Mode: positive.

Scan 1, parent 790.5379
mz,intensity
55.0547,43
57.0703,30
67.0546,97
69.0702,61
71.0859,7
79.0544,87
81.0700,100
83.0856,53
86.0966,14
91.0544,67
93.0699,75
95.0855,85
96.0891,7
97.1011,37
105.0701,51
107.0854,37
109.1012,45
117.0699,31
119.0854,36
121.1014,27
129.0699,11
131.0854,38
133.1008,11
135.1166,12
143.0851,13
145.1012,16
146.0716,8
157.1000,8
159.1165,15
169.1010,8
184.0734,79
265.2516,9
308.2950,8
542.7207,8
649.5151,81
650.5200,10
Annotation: Ion formula C45H77NO8P+; adduct and structure open. Confidence 0.99. RT 410 s.

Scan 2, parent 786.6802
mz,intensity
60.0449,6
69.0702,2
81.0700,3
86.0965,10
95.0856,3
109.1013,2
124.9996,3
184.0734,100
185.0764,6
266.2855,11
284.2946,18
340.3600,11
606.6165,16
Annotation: HexCer 40:0;O2, C46H91NO8, [M+H]+ (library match). Only the total of carbons and double bonds is known. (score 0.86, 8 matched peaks). RT 646 s.

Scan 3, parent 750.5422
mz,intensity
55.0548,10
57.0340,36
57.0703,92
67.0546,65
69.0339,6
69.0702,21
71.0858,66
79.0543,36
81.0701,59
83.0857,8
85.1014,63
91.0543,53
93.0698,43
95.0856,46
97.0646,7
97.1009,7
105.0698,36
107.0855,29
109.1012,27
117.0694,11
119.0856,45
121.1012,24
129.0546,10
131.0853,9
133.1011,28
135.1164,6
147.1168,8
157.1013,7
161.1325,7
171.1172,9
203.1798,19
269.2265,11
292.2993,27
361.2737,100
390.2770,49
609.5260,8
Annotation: Ion formula C43H77NO7P+; adduct and structure open. Likely class: Glycerophospholipids. Confidence 0.98. RT 657 s.

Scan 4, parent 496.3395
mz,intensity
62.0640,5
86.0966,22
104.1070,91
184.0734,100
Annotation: Ion formula C24H51NO7P+; adduct and structure open. Confidence 1.00. RT 216 s.

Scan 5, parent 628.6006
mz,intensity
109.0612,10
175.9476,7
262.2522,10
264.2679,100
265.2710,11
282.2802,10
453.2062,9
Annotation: Lipid: Cer 18:1;O2/24:2 (C42H79NO3, [M+H-H2O]+). Double-bond positions are not determined. RT 659 s.

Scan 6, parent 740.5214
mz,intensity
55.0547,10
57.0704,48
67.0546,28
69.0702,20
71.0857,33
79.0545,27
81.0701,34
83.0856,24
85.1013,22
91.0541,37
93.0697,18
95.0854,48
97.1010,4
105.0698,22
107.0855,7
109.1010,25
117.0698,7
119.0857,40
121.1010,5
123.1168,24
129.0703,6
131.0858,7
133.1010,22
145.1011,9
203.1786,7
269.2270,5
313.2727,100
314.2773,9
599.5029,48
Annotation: Lipid: PE 36:4 (C41H74NO8P, [M+H]+). Sum composition; the individual chains are not resolved. RT 632 s.

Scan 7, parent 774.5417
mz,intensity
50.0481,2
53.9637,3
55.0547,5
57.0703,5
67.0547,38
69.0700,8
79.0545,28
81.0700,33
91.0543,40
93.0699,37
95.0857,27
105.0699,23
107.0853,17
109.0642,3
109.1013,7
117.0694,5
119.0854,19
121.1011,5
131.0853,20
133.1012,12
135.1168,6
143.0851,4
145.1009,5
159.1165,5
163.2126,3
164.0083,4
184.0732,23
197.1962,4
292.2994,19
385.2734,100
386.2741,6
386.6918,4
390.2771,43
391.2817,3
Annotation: Ion formula C45H77NO7P+; adduct and structure open. Likely class: Glycerophospholipids. Confidence 0.94. RT 653 s.

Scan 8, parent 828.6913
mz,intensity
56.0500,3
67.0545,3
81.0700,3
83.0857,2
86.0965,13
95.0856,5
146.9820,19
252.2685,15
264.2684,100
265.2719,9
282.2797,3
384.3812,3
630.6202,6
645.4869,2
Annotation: [M+H]+ of HexCer 42:1;O3, C48H93NO9. Confidence 0.93. RT 676 s.

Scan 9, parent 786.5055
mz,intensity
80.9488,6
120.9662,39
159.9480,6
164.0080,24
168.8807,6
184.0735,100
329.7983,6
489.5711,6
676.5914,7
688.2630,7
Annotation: Ion formula C43H74NNaO8P+; adduct and structure open. This ion alone may not settle the call. Confidence 0.94. RT 404 s.

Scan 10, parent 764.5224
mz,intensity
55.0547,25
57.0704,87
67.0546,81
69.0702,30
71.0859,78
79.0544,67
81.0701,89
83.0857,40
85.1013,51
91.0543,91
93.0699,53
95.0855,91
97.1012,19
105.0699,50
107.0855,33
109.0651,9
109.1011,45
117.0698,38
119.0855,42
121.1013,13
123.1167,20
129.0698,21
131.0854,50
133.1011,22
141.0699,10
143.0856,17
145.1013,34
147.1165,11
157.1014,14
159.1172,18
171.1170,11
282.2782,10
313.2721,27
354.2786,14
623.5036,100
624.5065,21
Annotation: Fragments are those of a phosphatidylethanolamine. Mass fits PE 38:6, C43H74NO8P, as [M+H]+. Only the total of carbons and double bonds is known. RT 392 s.

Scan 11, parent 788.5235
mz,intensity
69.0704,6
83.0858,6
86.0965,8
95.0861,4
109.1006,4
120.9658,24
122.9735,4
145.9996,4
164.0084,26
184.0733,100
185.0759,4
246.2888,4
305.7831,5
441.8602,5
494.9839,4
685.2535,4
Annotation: Precursor ion composition C45H75NO8P+; no structure assigned. RT 626 s.

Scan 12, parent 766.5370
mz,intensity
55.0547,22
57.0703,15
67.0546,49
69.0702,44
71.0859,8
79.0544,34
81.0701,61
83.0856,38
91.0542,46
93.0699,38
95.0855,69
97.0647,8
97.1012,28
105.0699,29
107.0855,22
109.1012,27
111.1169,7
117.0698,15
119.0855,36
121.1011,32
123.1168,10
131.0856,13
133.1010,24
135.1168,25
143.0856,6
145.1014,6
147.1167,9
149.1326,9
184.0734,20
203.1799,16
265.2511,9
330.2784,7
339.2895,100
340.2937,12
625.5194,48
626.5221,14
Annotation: Ion formula C43H77NO8P+; adduct and structure open. Likely class: Glycerophospholipids. Confidence 0.99. RT 640 s.

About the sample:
MS platform: Q Exactive
Run type: blank
Project: ABX 3D Mouse Plates 22-28
